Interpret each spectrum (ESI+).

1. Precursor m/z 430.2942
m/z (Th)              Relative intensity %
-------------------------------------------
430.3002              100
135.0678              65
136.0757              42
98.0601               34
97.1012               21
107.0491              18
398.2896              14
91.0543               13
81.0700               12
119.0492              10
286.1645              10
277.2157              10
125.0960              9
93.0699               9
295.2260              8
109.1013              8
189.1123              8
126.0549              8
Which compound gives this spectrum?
Not annotated. tR 9.2 min.

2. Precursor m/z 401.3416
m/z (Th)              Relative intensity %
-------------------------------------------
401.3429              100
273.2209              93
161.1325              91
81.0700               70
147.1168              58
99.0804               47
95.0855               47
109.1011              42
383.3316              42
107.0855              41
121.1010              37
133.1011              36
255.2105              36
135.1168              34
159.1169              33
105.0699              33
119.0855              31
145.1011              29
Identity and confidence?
Composition C27H45O2+; not identified further. Class: Steroids and steroid derivatives. tR 9.2 min.
Peak formulas, by exact mass: 81.0700 C6H9+; 95.0855 C7H11+; 99.0804 C6H11O+; 105.0699 C8H9+; 107.0855 C8H11+; 109.1011 C8H13+; 119.0855 C9H11+; 121.1010 C9H13+; 133.1011 C10H13+; 135.1168 C10H15+; 145.1011 C11H13+; 147.1168 C11H15+; 159.1169 C12H15+; 161.1325 C12H17+; 255.2105 C19H27+; 273.2209 C19H29O+; 383.3316 C27H43O+ loss of H2O; 401.3429 precursor

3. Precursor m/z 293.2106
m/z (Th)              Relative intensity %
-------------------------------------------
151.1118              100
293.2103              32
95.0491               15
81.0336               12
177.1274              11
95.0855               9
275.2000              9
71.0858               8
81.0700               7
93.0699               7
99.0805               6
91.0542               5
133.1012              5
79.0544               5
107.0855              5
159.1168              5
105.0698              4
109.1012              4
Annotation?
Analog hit: FA 18:3;O | [M+H]+ | delta -2.0157 | -H2. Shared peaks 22, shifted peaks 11. That gives C18H28O3 ([M+H]+). The scaffold is a hypothesis. tR 9.3 min.
Peak formulas, by exact mass: 71.0858 C5H11+; 79.0544 C6H7+; 81.0336 C5H5O+; 81.0700 C6H9+; 91.0542 C7H7+; 93.0699 C7H9+; 95.0491 C6H7O+; 95.0855 C7H11+; 99.0805 C6H11O+; 105.0698 C8H9+; 107.0855 C8H11+; 109.1012 C8H13+; 133.1012 C10H13+; 151.1118 C10H15O+; 159.1168 C12H15+; 177.1274 C12H17O+; 275.2000 C18H27O2+ loss of H2O; 293.2103 precursor

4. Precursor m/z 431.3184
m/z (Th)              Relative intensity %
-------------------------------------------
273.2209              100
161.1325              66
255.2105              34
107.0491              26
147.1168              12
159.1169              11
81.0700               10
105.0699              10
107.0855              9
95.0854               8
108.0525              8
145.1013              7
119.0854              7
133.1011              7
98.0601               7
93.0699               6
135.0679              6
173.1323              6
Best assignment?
Ion C27H43O4+, likely [M+H]+ of C27H42O4; structure open. tR 9.3 min.
Peak formulas, by exact mass: 81.0700 C6H9+; 93.0699 C7H9+; 95.0854 C7H11+; 105.0699 C8H9+; 107.0491 C7H7O+; 107.0855 C8H11+; 119.0854 C9H11+; 133.1011 C10H13+; 145.1013 C11H13+; 147.1168 C11H15+; 159.1169 C12H15+; 161.1325 C12H17+; 173.1323 C13H17+; 255.2105 C19H27+; 273.2209 C19H29O+

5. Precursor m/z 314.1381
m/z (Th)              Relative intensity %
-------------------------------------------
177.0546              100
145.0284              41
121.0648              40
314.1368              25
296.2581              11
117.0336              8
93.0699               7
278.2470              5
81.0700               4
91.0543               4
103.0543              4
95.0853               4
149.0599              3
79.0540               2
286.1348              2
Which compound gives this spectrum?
Neutral formula C18H19NO4 ([M+H]+); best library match feruloyltyramine, SMILES COc1cc(C=CC(=O)NCCc2ccc(O)cc2)ccc1O. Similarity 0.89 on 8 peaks. tR 9.3 min.
Peak formulas, by exact mass: 91.0543 C7H7+ benzyl/tropylium; 93.0699 C7H9+; 103.0543 C8H7+; 117.0336 C8H5O+; 121.0648 C8H9O+ (*CCc1ccc(O)cc1); 145.0284 C9H5O2+; 149.0599 C9H9O2+ (*C=Cc1ccc(O)c(OC)c1); 177.0546 C10H9O3+ feruloyl acylium; 314.1368 precursor

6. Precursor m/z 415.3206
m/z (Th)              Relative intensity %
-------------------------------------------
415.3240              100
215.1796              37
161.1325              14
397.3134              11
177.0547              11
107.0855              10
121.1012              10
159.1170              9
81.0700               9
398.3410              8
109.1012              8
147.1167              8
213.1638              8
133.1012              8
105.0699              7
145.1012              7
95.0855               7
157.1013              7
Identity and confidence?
No annotation. tR 9.3 min.

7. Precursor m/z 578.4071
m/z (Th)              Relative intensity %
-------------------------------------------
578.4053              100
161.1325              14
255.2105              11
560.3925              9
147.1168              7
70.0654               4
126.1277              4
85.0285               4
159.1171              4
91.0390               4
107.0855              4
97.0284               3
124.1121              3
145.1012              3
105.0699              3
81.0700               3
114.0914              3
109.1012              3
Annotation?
Ion C33H56NO7+, likely [M+H]+ of C33H55NO7; structure open. Class: Steroids and steroid derivatives. tR 9.3 min.
Ranked candidates for C33H55NO7 [M+H]+: CC1CCC2(NC1)OC1CC3C4CCC5CC(OC6OC(CO)C(O)C(O)C6O)CCC5(C)C4CCC3(C)C1C2C 0.46; other 0.54
Peak formulas, by exact mass: 70.0654 C4H8N+; 81.0700 C6H9+; 85.0285 C4H5O2+; 91.0390 C3H7O3+; 97.0284 C5H5O2+; 105.0699 C8H9+; 107.0855 C8H11+; 109.1012 C8H13+; 114.0914 C6H12NO+; 124.1121 C8H14N+; 126.1277 C8H16N+; 145.1012 C11H13+; 147.1168 C11H15+; 159.1171 C12H15+; 161.1325 C12H17+; 255.2105 C19H27+; 560.3925 C33H54NO6+ loss of H2O; 578.4053 precursor

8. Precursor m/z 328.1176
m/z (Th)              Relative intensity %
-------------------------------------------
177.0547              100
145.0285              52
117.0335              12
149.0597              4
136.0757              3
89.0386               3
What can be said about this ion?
Composition C18H18NO5+; not identified further. tR 9.3 min.
Peak formulas, by exact mass: 117.0335 C8H5O+; 145.0285 C9H5O2+; 149.0597 C9H9O2+; 177.0547 C10H9O3+

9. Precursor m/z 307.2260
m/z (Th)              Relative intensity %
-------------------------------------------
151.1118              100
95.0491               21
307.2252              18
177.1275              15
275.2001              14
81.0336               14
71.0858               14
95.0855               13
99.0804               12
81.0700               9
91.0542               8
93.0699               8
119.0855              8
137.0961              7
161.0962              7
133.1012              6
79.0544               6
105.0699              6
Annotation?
Composition C19H31O3+; not identified further. tR 9.4 min.
Ranked candidates for C19H30O3 [M+H]+: methyl 9-(5-pentylfuran-2-yl)non-8-enoate, CCCCCc1ccc(C=CCCCCCCC(=O)OC)o1 0.08; CCC=CCC1C(=O)C=CC1CCCCCCCC(=O)OC 0.04; other 0.88
Peak formulas, by exact mass: 71.0858 C5H11+; 79.0544 C6H7+; 81.0336 C5H5O+; 81.0700 C6H9+; 91.0542 C7H7+; 93.0699 C7H9+; 95.0491 C6H7O+; 95.0855 C7H11+; 99.0804 C6H11O+; 105.0699 C8H9+; 119.0855 C9H11+; 133.1012 C10H13+; 137.0961 C9H13O+; 151.1118 C10H15O+; 161.0962 C11H13O+; 177.1275 C12H17O+; 275.2001 C18H27O2+ loss of CH4O; 307.2252 precursor

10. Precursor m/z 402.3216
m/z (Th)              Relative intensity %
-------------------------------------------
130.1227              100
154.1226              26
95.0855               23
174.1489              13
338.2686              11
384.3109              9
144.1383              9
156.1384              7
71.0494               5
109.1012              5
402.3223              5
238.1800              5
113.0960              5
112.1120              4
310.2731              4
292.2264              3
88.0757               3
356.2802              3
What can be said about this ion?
Ion C22H44NO5+, likely [M+H]+ of C22H43NO5; structure open. tR 9.4 min.
Peak formulas, by exact mass: 71.0494 C4H7O+; 95.0855 C7H11+; 109.1012 C8H13+; 112.1120 C7H14N+; 113.0960 C7H13O+; 130.1227 C7H16NO+; 144.1383 C8H18NO+; 154.1226 C9H16NO+; 156.1384 C9H18NO+; 174.1489 C9H20NO2+; 338.2686 C20H36NO3+ loss of C2H8O2; 384.3109 C22H42NO4+ loss of H2O; 402.3223 precursor

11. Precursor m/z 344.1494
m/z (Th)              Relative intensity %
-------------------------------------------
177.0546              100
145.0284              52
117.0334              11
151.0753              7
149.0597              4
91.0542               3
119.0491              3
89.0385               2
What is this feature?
Level 2: n-feruloyl-3-methoxytyramine | C19H21NO5 | [M+H]+ | COc1cc(C=CC(O)=NCCc2ccc(O)c(OC)c2)ccc1O Isomers are not excluded. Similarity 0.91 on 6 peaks. tR 9.4 min.
Peak formulas, by exact mass: 117.0334 C8H5O+; 119.0491 C8H7O+; 145.0284 C9H5O2+; 149.0597 C9H9O2+; 151.0753 C9H11O2+; 177.0546 C10H9O3+

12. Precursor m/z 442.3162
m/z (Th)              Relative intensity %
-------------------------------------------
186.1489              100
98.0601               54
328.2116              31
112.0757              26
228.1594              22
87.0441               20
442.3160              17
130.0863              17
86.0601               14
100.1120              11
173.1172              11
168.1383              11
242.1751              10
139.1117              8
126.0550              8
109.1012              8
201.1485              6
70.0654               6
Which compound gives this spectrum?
Ion formula probably C24H44NO6+. tR 9.4 min.
Peak formulas, by exact mass: 70.0654 C4H8N+; 86.0601 C4H8NO+; 87.0441 C4H7O2+; 98.0601 C5H8NO+; 100.1120 C6H14N+; 109.1012 C8H13+; 112.0757 C6H10NO+; 126.0550 C6H8NO2+; 130.0863 C6H12NO2+; 139.1117 C9H15O+; 168.1383 C10H18NO+; 173.1172 C9H17O3+; 186.1489 C10H20NO2+; 201.1485 C11H21O3+; 228.1594 C12H22NO3+; 242.1751 C13H24NO3+; 328.2116 C17H30NO5+; 442.3160 precursor

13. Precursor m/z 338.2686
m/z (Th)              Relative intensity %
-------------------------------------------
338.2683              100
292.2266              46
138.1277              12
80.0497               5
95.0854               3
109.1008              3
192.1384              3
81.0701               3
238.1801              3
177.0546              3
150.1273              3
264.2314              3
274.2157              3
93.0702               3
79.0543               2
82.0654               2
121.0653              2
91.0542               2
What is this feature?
Composition C20H36NO3+; not identified further. tR 9.4 min.
Peak formulas, by exact mass: 79.0543 C6H7+; 80.0497 C5H6N+; 81.0701 C6H9+; 82.0654 C5H8N+; 91.0542 C7H7+; 93.0702 C7H9+; 95.0854 C7H11+; 109.1008 C8H13+; 121.0653 C8H9O+; 138.1277 C9H16N+; 150.1273 C10H16N+; 192.1384 C12H18NO+; 238.1801 C14H24NO2+; 264.2314 C17H30NO+ loss of C3H6O2; 274.2157 C18H28NO+ loss of C2H8O2; 292.2266 C18H30NO2+ loss of C2H6O; 338.2683 precursor

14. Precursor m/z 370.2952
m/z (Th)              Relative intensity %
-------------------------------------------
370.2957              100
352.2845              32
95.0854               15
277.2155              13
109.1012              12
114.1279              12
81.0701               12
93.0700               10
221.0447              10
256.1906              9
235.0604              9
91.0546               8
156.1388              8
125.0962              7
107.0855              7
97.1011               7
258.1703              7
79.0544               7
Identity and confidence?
Composition C21H40NO4+; not identified further. tR 9.5 min.
Peak formulas, by exact mass: 79.0544 C6H7+; 81.0701 C6H9+; 91.0546 C7H7+; 93.0700 C7H9+; 95.0854 C7H11+; 97.1011 C7H13+; 107.0855 C8H11+; 109.1012 C8H13+; 114.1279 C7H16N+; 125.0962 C8H13O+; 156.1388 C9H18NO+; 256.1906 C14H26NO3+; 258.1703 C13H24NO4+; 277.2155 C18H29O2+ loss of C3H11NO2; 352.2845 C21H38NO3+ loss of H2O; 370.2957 precursor

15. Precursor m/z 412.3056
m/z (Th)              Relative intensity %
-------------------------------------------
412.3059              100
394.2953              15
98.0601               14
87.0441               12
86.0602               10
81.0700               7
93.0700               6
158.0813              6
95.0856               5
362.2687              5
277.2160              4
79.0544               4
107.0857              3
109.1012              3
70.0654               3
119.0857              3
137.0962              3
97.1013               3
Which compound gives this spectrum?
Composition C23H42NO5+; not identified further. tR 9.5 min.
Peak formulas, by exact mass: 70.0654 C4H8N+; 79.0544 C6H7+; 81.0700 C6H9+; 86.0602 C4H8NO+; 87.0441 C4H7O2+; 93.0700 C7H9+; 95.0856 C7H11+; 97.1013 C7H13+; 98.0601 C5H8NO+; 107.0857 C8H11+; 109.1012 C8H13+; 119.0857 C9H11+; 137.0962 C9H13O+; 158.0813 C7H12NO3+; 277.2160 C18H29O2+; 362.2687 C22H36NO3+ loss of CH6O2; 394.2953 C23H40NO4+ loss of H2O; 412.3059 precursor

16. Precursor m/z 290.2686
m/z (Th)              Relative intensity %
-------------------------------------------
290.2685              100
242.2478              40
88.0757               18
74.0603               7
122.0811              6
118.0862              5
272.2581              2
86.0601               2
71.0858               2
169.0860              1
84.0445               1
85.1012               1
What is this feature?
Ion formula probably C16H36NO3+. tR 9.5 min.
Peak formulas, by exact mass: 71.0858 C5H11+; 74.0603 C3H8NO+; 86.0601 C4H8NO+; 88.0757 C4H10NO+; 118.0862 C5H12NO2+; 122.0811 C4H12NO3+; 242.2478 C15H32NO+ loss of CH4O2; 272.2581 C16H34NO2+ loss of H2O; 290.2685 precursor

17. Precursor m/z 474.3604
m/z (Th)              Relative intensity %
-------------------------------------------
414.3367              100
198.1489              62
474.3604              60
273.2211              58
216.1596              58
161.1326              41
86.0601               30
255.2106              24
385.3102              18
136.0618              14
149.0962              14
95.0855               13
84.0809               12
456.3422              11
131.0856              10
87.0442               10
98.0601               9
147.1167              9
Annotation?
Composition C29H48NO4+; not identified further. Class: Steroids and steroid derivatives. tR 9.5 min.
Peak formulas, by exact mass: 84.0809 C5H10N+; 86.0601 C4H8NO+; 87.0442 C4H7O2+; 95.0855 C7H11+; 98.0601 C5H8NO+; 131.0856 C10H11+; 147.1167 C11H15+; 149.0962 C10H13O+; 161.1326 C12H17+; 198.1489 C11H20NO2+; 216.1596 C11H22NO3+; 255.2106 C19H27+; 273.2211 C19H29O+; 385.3102 C26H41O2+ loss of C3H7NO2; 414.3367 C27H44NO2+ loss of C2H4O2; 474.3604 precursor

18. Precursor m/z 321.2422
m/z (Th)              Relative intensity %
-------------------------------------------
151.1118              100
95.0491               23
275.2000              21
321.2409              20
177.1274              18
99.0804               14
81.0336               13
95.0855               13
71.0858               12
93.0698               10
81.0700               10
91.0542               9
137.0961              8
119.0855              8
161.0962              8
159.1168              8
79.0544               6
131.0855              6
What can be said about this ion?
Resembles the [M+H]+ spectrum of FA 18:3;O (m/z 295.2268); the precursor differs by +C2H2. 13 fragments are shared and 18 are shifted. That gives C20H32O3 ([M+H]+). The link is tentative. tR 9.5 min.
Peak formulas, by exact mass: 71.0858 C5H11+; 79.0544 C6H7+; 81.0336 C5H5O+; 81.0700 C6H9+; 91.0542 C7H7+; 93.0698 C7H9+; 95.0491 C6H7O+; 95.0855 C7H11+; 99.0804 C6H11O+; 119.0855 C9H11+; 131.0855 C10H11+; 137.0961 C9H13O+; 151.1118 C10H15O+; 159.1168 C12H15+; 161.0962 C11H13O+; 177.1274 C12H17O+; 321.2409 precursor

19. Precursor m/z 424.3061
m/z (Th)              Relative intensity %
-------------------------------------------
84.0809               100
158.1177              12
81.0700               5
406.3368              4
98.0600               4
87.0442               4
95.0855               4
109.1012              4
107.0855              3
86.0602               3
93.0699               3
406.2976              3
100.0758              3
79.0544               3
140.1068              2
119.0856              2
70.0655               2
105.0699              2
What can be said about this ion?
Ion formula probably C24H42NO5+. tR 9.5 min.
Peak formulas, by exact mass: 81.0700 C6H9+; 84.0809 C5H10N+; 158.1177 C8H16NO2+

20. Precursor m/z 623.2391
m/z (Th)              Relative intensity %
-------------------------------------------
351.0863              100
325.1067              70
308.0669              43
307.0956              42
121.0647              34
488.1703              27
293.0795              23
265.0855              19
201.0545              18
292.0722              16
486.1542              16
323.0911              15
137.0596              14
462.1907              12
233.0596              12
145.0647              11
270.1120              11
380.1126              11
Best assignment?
Ion C36H35N2O8+, likely [M+H]+ of C36H34N2O8; structure open. tR 9.5 min.
Peak formulas, by exact mass: 121.0647 C8H9O+; 137.0596 C8H9O2+; 145.0647 C10H9O+; 201.0545 C12H9O3+; 233.0596 C16H9O2+; 265.0855 C17H13O3+; 270.1120 C16H16NO3+; 292.0722 C18H12O4+•; 293.0795 C18H13O4+; 307.0956 C19H15O4+; 308.0669 C18H12O5+•; 323.0911 C19H15O5+; 325.1067 C19H17O5+; 351.0863 C20H15O6+; 380.1126 C21H18NO6+; 462.1907 C27H28NO6+; 486.1542 C28H24NO7+; 488.1703 C28H26NO7+

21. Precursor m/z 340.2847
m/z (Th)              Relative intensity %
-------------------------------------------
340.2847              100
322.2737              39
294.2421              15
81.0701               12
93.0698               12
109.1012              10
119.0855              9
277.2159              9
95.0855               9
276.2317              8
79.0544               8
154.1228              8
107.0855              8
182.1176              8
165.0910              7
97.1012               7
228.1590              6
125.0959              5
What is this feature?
Composition C20H38NO3+; not identified further. tR 9.5 min.
Peak formulas, by exact mass: 79.0544 C6H7+; 81.0701 C6H9+; 93.0698 C7H9+; 95.0855 C7H11+; 97.1012 C7H13+; 107.0855 C8H11+; 109.1012 C8H13+; 119.0855 C9H11+; 125.0959 C8H13O+; 154.1228 C9H16NO+; 165.0910 C10H13O2+; 182.1176 C10H16NO2+; 228.1590 C12H22NO3+; 276.2317 C18H30NO+ loss of C2H8O2; 277.2159 C18H29O2+ loss of C2H9NO; 294.2421 C18H32NO2+ loss of C2H6O; 322.2737 C20H36NO2+ loss of H2O; 340.2847 precursor

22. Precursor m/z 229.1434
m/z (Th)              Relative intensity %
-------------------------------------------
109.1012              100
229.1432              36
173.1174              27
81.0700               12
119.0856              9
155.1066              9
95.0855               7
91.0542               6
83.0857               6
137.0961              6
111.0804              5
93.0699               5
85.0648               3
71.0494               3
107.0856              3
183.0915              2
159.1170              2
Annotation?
Ion C12H21O4+, likely [M+H]+ of C12H20O4; structure open. tR 9.6 min.
Peak formulas, by exact mass: 81.0700 C6H9+; 83.0857 C6H11+; 91.0542 C7H7+; 93.0699 C7H9+; 95.0855 C7H11+; 109.1012 C8H13+; 111.0804 C7H11O+; 119.0856 C9H11+; 137.0961 C9H13O+ loss of C3H8O3; 155.1066 C9H15O2+ loss of C3H6O2; 173.1174 C9H17O3+ loss of C3H4O; 229.1432 precursor

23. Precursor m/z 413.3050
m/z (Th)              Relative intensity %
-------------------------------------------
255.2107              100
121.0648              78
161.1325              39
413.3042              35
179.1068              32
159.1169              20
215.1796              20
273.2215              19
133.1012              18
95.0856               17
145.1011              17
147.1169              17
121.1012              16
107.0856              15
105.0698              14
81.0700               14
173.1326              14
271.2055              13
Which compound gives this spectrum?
Level 3: related to the [M+H-H2O]+ ion of Tigogenin, CC1CCC2(OC1)OC1CC3C4CCC5CC(O)CCC5(C)C4CCC3(C)C1C2C, with +O -H2 (+13.9793 Da). 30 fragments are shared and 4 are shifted. Ion formula C27H41O3+. The link is tentative. tR 9.6 min.
Peak formulas, by exact mass: 81.0700 C6H9+; 95.0856 C7H11+; 105.0698 C8H9+; 107.0856 C8H11+; 121.0648 C8H9O+; 121.1012 C9H13+; 133.1012 C10H13+; 145.1011 C11H13+; 147.1169 C11H15+; 159.1169 C12H15+; 161.1325 C12H17+; 173.1326 C13H17+; 215.1796 C16H23+; 255.2107 C19H27+; 413.3042 precursor

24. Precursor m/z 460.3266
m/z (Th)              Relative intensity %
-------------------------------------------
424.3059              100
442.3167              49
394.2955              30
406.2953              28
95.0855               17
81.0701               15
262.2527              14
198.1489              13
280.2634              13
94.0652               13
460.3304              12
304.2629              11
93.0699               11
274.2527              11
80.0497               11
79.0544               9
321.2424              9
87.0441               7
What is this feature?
Composition C24H46NO7+; not identified further. tR 9.6 min.
Peak formulas, by exact mass: 79.0544 C6H7+; 80.0497 C5H6N+; 81.0701 C6H9+; 87.0441 C4H7O2+; 93.0699 C7H9+; 94.0652 C6H8N+; 95.0855 C7H11+; 198.1489 C11H20NO2+; 262.2527 C18H32N+; 280.2634 C18H34NO+; 394.2955 C23H40NO4+ loss of CH6O3; 406.2953 C24H40NO4+ loss of 3 H2O; 424.3059 C24H42NO5+ loss of 2 H2O; 442.3167 C24H44NO6+ loss of H2O; 460.3304 precursor

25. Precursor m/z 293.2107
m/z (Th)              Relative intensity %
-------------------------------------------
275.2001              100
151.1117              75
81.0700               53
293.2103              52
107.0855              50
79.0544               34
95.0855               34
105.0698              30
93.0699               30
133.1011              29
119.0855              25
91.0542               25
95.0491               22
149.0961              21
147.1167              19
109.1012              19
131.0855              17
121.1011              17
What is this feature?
Composition C18H29O3+; not identified further. tR 9.7 min.
Peak formulas, by exact mass: 79.0544 C6H7+; 81.0700 C6H9+; 91.0542 C7H7+; 93.0699 C7H9+; 95.0491 C6H7O+; 95.0855 C7H11+; 105.0698 C8H9+; 107.0855 C8H11+; 109.1012 C8H13+; 119.0855 C9H11+; 121.1011 C9H13+; 131.0855 C10H11+; 133.1011 C10H13+; 147.1167 C11H15+; 149.0961 C10H13O+; 151.1117 C10H15O+; 275.2001 C18H27O2+ loss of H2O; 293.2103 precursor

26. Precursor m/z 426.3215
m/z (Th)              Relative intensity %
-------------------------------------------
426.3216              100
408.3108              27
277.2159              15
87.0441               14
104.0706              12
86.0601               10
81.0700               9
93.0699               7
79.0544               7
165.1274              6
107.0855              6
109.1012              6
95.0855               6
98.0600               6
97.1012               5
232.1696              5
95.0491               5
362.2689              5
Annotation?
Composition C24H44NO5+; not identified further. tR 9.7 min.
Peak formulas, by exact mass: 79.0544 C6H7+; 81.0700 C6H9+; 86.0601 C4H8NO+; 87.0441 C4H7O2+; 93.0699 C7H9+; 95.0491 C6H7O+; 95.0855 C7H11+; 97.1012 C7H13+; 98.0600 C5H8NO+; 104.0706 C4H10NO2+; 107.0855 C8H11+; 109.1012 C8H13+; 165.1274 C11H17O+; 232.1696 C15H22NO+; 277.2159 C18H29O2+; 362.2689 C22H36NO3+ loss of C2H8O2; 408.3108 C24H42NO4+ loss of H2O; 426.3216 precursor

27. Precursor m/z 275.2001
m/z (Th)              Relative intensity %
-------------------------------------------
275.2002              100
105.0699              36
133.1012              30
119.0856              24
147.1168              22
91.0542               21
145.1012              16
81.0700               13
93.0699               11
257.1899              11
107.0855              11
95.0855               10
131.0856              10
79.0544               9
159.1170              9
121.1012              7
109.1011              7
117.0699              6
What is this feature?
Composition C18H27O2+; not identified further. tR 9.7 min.
Peak formulas, by exact mass: 79.0544 C6H7+; 81.0700 C6H9+; 91.0542 C7H7+; 93.0699 C7H9+; 95.0855 C7H11+; 105.0699 C8H9+; 107.0855 C8H11+; 109.1011 C8H13+; 117.0699 C9H9+; 119.0856 C9H11+; 121.1012 C9H13+; 131.0856 C10H11+; 133.1012 C10H13+; 145.1012 C11H13+; 147.1168 C11H15+; 159.1170 C12H15+; 257.1899 C18H25O+ loss of H2O; 275.2002 precursor

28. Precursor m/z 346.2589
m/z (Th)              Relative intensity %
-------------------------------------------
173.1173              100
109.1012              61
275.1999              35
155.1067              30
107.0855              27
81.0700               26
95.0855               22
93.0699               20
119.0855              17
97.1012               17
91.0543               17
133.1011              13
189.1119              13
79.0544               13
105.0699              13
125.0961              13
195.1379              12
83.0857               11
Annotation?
Ion C18H36NO5+, likely [M+NH4]+ of C18H32O5; structure open. Class: Fatty Acyls. tR 9.7 min.
Peak formulas, by exact mass: 79.0544 C6H7+; 81.0700 C6H9+; 83.0857 C6H11+; 91.0543 C7H7+; 93.0699 C7H9+; 95.0855 C7H11+; 97.1012 C7H13+; 105.0699 C8H9+; 107.0855 C8H11+; 109.1012 C8H13+; 119.0855 C9H11+; 125.0961 C8H13O+; 133.1011 C10H13+; 155.1067 C9H15O2+; 173.1173 C9H17O3+; 189.1119 C9H17O4+; 275.1999 C18H27O2+ loss of H9NO3

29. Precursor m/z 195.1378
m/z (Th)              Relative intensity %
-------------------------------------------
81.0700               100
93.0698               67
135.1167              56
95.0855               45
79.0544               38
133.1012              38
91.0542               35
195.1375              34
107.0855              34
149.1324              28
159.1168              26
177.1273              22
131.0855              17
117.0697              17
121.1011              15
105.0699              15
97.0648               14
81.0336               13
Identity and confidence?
Composition C12H19O2+; not identified further. tR 9.7 min.
Peak formulas, by exact mass: 79.0544 C6H7+; 81.0336 C5H5O+; 81.0700 C6H9+; 91.0542 C7H7+; 93.0698 C7H9+; 95.0855 C7H11+; 97.0648 C6H9O+ loss of C6H10O; 105.0699 C8H9+ loss of C4H10O2; 107.0855 C8H11+ loss of C4H8O2; 117.0697 C9H9+ loss of C3H10O2; 121.1011 C9H13+ loss of C3H6O2; 131.0855 C10H11+ loss of C2H8O2; 133.1012 C10H13+ loss of C2H6O2; 135.1167 C10H15+ loss of C2H4O2; 149.1324 C11H17+ loss of CH2O2; 159.1168 C12H15+ loss of 2 H2O; 177.1273 C12H17O+ loss of H2O; 195.1375 precursor

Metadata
Sample origin: Solanum lycopersicum
Mass spectrometer: Q Exactive
Sample metadata: material: Roots; method: Scherzo column, positive ESI, Q Exactive; extract: methanol-water (1:1)
Title: Tomato Endophyte Positive Mode
Repository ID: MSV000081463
